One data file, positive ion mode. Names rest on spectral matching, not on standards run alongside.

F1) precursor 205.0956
89.0367 <55> C7H5+,
91.0526 <275> C7H7+,
92.0568 <36>,
102.0459 <53>,
103.0501 <74>,
104.0538 <34>,
115.0521 <541> C9H7+ (loss of C2H6N2O2),
116.0565 <164>,
117.0574 <502>,
118.0634 <698> C8H8N+ (piece *c1c[nH]c2ccccc12),
119.0498 <51>,
126.0421 <56>,
127.0541 <49> C10H7+ (loss of CH6N2O2),
128.0578 <47>,
130.0627 <374> C9H8N+ indolylmethyl (quinolinium),
131.0681 <46>,
132.0482 <46>,
132.0798 <246> C9H10N+ (piece *Cc1c[nH]c2ccccc12),
134.0562 <39>,
141.0553 <34>,
142.0620 <441>,
143.0713 <1000>,
144.0788 <351> C10H10N+ (loss of CH3NO2),
146.0590 <219> C9H8NO+ (loss of C2H5NO),
158.0823 <41>,
159.0930 <45>,
160.0750 <61>,
170.0583 <83> C11H8NO+ (loss of H2O + NH3)
Identity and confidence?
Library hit: Tryptophan; C11H12N2O2; [M+H]+; NC(Cc1c[nH]c2ccccc12)C(=O)O. Belongs to Organoheterocyclic compounds / Indoles and derivatives. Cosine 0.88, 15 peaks. Retention 151 s.

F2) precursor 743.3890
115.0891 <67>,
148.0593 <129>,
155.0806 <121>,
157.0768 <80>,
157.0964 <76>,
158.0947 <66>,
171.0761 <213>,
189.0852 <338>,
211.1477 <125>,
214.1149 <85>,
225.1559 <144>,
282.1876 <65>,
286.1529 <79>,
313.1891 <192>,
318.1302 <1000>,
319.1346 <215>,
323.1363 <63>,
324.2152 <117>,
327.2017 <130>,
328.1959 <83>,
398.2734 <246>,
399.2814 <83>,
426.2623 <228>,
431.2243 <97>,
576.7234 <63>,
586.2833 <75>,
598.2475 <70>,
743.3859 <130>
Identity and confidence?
Not annotated. Retention 198 s.

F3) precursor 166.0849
77.0380 <86> C6H5+ (loss of C3H7NO2),
78.0414 <24>,
91.0531 <156> C7H7+ (loss of C2H5NO2),
92.0567 <22>,
93.0688 <33> C7H9+ (loss of C2H3NO2),
102.0451 <79>,
103.0533 <1000> C8H7+ (loss of CH5NO2),
104.0569 <132>,
118.0651 <94> C8H8N+ (loss of CH4O2),
119.0705 <35>,
120.0807 <187> C8H10N+ (loss of CH2O2),
121.0815 <28>
Best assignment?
C9H11NO2, [M+H]+: Phenylalanine or an isomer (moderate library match). NC(Cc1ccccc1)C(=O)O. Compound class: Carboxylic acids and derivatives. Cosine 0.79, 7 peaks. Retention 55 s.

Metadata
Acquired on: maXis
Run type: blank
Method: LC-MS maXis
Data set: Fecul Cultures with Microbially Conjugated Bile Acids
Tags: Bile acid
MassIVE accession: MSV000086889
